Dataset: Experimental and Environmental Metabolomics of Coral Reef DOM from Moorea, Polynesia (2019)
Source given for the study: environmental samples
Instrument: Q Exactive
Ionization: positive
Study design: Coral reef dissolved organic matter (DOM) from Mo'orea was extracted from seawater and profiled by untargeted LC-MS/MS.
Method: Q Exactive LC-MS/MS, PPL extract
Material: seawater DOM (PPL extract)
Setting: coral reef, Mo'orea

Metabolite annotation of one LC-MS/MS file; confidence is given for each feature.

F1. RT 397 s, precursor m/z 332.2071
332.207 17 [C16H30NO6+ precursor]
254.175 42 [C14H24NO3+ loss of C2H6O3]
236.165 41 [C14H22NO2+ loss of C2H8O4]
153.128 4
144.066 5 [C6H10NO3+]
135.117 4
126.055 3
110.024 8 [C5H4NO2+]
107.086 2
84.045 100 [C4H6NO+]
Interpretation: Ion formula C16H30NO6+; adduct and structure open.

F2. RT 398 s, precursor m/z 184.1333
184.133 95 [C10H18NO2+ precursor]
167.107 7 [C10H15O2+ loss of NH3]
166.122 11 [C10H16NO+ loss of H2O]
156.139 20 [C9H18NO+ loss of CO]
149.133 6
149.096 17 [C10H13O+ loss of H2O + NH3]
142.050 7
141.138 5
139.112 57 [C9H15O+ loss of CH3NO]
138.128 57 [C9H16N+ loss of CH2O2]
138.100 6
138.091 5 [C8H12NO+ loss of C2H6O]
131.085 8 [C10H11+ loss of 2 H2O + NH3]
126.063 5
124.083 8
124.077 7
121.101 100 [C9H13+ loss of CH5NO2]
114.128 5 [C7H16N+ loss of C3H2O2]
114.092 9 [C6H12NO+ loss of C4H6O]
113.107 42
111.117 13 [C8H15+ loss of C2H3NO2]
109.101 4 [C8H13+ loss of C2H5NO2]
107.086 17 [C8H11+ loss of C2H7NO2]
100.076 15 [C5H10NO+ loss of C5H8O]
99.044 4 [C5H7O2+ loss of C5H11N]
97.101 32 [C7H13+ loss of C3H5NO2]
97.065 18 [C6H9O+ loss of C4H9NO]
96.089 5
96.081 11 [C6H10N+ loss of C4H8O2]
95.086 16 [C7H11+ loss of C3H7NO2]
93.070 43 [C7H9+ loss of C3H9NO2]
86.060 11 [C4H8NO+ loss of C6H10O]
83.049 12 [C5H7O+]
82.065 4 [C5H8N+]
81.070 37 [C6H9+]
79.054 16 [C6H7+]
Interpretation: Ion formula C10H18NO2+; adduct and structure open.

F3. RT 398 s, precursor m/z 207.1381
207.138 100 [C13H19O2+ precursor]
189.128 47 [C13H17O+ loss of H2O]
189.091 19
179.143 14 [C12H19O+ loss of CO]
175.112 41 [C12H15O+ loss of CH4O]
171.117 12 [C13H15+ loss of 2 H2O]
165.128 19 [C11H17O+ loss of C2H2O]
165.113 14
165.091 10 [C10H13O2+ loss of C3H6]
161.133 17 [C12H17+ loss of CH2O2]
161.096 34 [C11H13O+ loss of C2H6O]
151.076 12 [C9H11O2+ loss of C4H8]
149.096 50 [C10H13O+ loss of C3H6O]
149.060 8 [C9H9O2+ loss of C4H10]
147.117 34 [C11H15+ loss of C2H4O2]
147.081 13 [C10H11O+ loss of C3H8O]
145.102 9 [C11H13+ loss of C2H6O2]
137.133 7 [C10H17+ loss of C3H2O2]
137.096 9 [C9H13O+ loss of C4H6O]
137.060 9 [C8H9O2+ loss of C5H10]
135.080 9 [C9H11O+ loss of C4H8O]
133.101 26 [C10H13+ loss of C3H6O2]
131.086 8 [C10H11+ loss of C3H8O2]
123.117 12 [C9H15+ loss of C4H4O2]
123.081 12 [C8H11O+ loss of C5H8O]
121.101 17 [C9H13+ loss of C4H6O2]
121.065 8 [C8H9O+ loss of C5H10O]
119.086 20 [C9H11+ loss of C4H8O2]
109.065 20 [C7H9O+ loss of C6H10O]
107.086 29 [C8H11+]
105.070 20 [C8H9+]
97.101 10 [C7H13+]
95.086 9 [C7H11+]
95.049 12 [C6H7O+]
93.070 15 [C7H9+]
81.070 11 [C6H9+]
Interpretation: Ion formula C13H19O2+; adduct and structure open.

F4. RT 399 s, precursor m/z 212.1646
212.164 100 [C12H22NO2+ precursor]
195.138 4 [C12H19O2+ loss of NH3]
194.154 18 [C12H20NO+ loss of H2O]
184.170 15 [C11H22NO+ loss of CO]
177.127 6 [C12H17O+ loss of H2O + NH3]
167.143 23 [C11H19O+ loss of CH3NO]
166.159 95 [C11H20N+ loss of CH2O2]
159.117 12 [C12H15+ loss of 2 H2O + NH3]
149.133 70 [C11H17+ loss of CH5NO2]
142.159 3
135.117 6 [C10H15+ loss of C2H7NO2]
133.101 3
128.107 4 [C7H14NO+ loss of C5H8O]
125.132 3
125.096 4 [C8H13O+ loss of C4H9NO]
124.112 4 [C8H14N+ loss of C4H8O2]
123.117 4 [C9H15+ loss of C3H7NO2]
121.101 17 [C9H13+ loss of C3H9NO2]
114.091 9 [C6H12NO+ loss of C6H10O]
111.080 14 [C7H11O+]
110.096 5 [C7H12N+]
109.101 10 [C8H13+]
107.086 24 [C8H11+]
100.076 10 [C5H10NO+]
97.101 6 [C7H13+]
97.065 14 [C6H9O+]
96.081 4 [C6H10N+]
95.086 14 [C7H11+]
93.070 30 [C7H9+]
91.054 3
86.096 3
86.060 6 [C4H8NO+]
85.065 4
83.086 35 [C6H11+]
81.070 29 [C6H9+]
79.054 8 [C6H7+]
Interpretation: Ion formula C12H22NO2+; adduct and structure open.

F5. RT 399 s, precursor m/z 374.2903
374.291 86 [C20H40NO5+ precursor]
297.206 19 [C17H29O4+ loss of C3H11NO]
195.175 8 [C13H23O+]
177.164 8 [C13H21+]
144.102 3
135.117 2
121.101 3
107.086 3
97.101 4 [C7H13+]
95.086 3
85.029 100 [C4H5O2+]
83.086 2
81.070 3
Interpretation: CAR 13:0;O, C20H39NO5, [M+H]+; acylcarnitine by its class-specific fragments. The places of the oxygens and of any double bond are not determined.

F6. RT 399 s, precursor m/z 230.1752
213.148 3
212.164 100 [C12H22NO2+ loss of H2O]
194.154 15 [C12H20NO+ loss of 2 H2O]
184.170 8 [C11H22NO+ loss of CH2O2]
177.127 3
167.143 10 [C11H19O+ loss of CH5NO2]
166.159 31 [C11H20N+ loss of CH2O2 + H2O]
159.117 4
149.132 25 [C11H17+ loss of CH7NO3]
121.101 4 [C9H13+]
114.091 2
111.080 4
109.101 3
107.085 6 [C8H11+]
100.076 2
97.065 4
95.085 4
93.070 7 [C7H9+]
83.086 9 [C6H11+]
81.070 7 [C6H9+]
Interpretation: Ion C12H24NO3+, likely [M+H]+ of C12H23NO3; structure open.
Chance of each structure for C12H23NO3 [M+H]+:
  12-amino-12-oxododecanoic acid, NC(=O)CCCCCCCCCCC(=O)O (in silico) (0.21)
  something else (0.79)

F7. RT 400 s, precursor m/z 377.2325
377.232 20 [C22H33O5+ precursor]
359.222 9 [C22H31O4+ loss of H2O]
299.201 56 [C20H27O2+ loss of C2H6O3]
281.190 22 [C20H25O+ loss of C2H8O4]
257.190 100 [C18H25O+]
257.154 31 [C17H21O2+]
255.175 6 [C18H23O+]
239.180 37 [C18H23+]
239.143 12
229.159 17 [C16H21O+]
221.133 6
215.143 53 [C15H19O+]
213.128 28 [C15H17O+]
211.148 16 [C16H19+]
201.127 15 [C14H17O+]
197.133 71 [C15H17+]
196.125 6
195.117 7 [C15H15+]
187.148 11 [C14H19+]
185.133 12 [C14H17+]
183.117 10 [C14H15+]
181.101 5 [C14H13+]
175.112 8 [C12H15O+]
173.133 16 [C13H17+]
173.097 6 [C12H13O+]
171.117 7 [C13H15+]
169.101 11 [C13H13+]
159.117 8 [C12H15+]
159.081 7 [C11H11O+]
157.101 7 [C12H13+]
155.086 7 [C12H11+]
147.117 7 [C11H15+]
133.101 10 [C10H13+]
131.086 6 [C10H11+]
125.096 7 [C8H13O+]
85.065 8 [C5H9O+]
Interpretation: Ion formula C22H33O5+; adduct and structure open.

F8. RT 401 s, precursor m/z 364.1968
347.186 11
347.149 17
329.176 10
329.139 6
328.211 6
311.164 5
301.181 5
301.144 10
283.134 5
280.191 16
266.175 5 [C15H24NO3+ loss of CH6O5]
201.112 100 [C10H17O4+]
193.123 6 [C12H17O2+]
183.102 15 [C10H15O3+]
175.112 6 [C12H15O+]
172.134 6 [C9H18NO2+]
147.065 43 [C6H11O4+]
144.066 49
135.080 5 [C9H11O+]
129.055 53 [C6H9O3+]
126.055 18
121.102 4 [C9H13+]
114.091 6
111.044 37 [C6H7O2+]
107.086 5 [C8H11+]
105.070 5 [C8H9+]
101.060 21 [C5H9O2+]
99.044 5 [C5H7O2+]
97.065 5 [C6H9O+]
96.044 9
95.086 5 [C7H11+]
95.049 4 [C6H7O+]
93.070 5 [C7H9+]
84.045 13
83.049 7 [C5H7O+]
81.070 6 [C6H9+]
Interpretation: Ion formula C16H30NO8+; adduct and structure open.
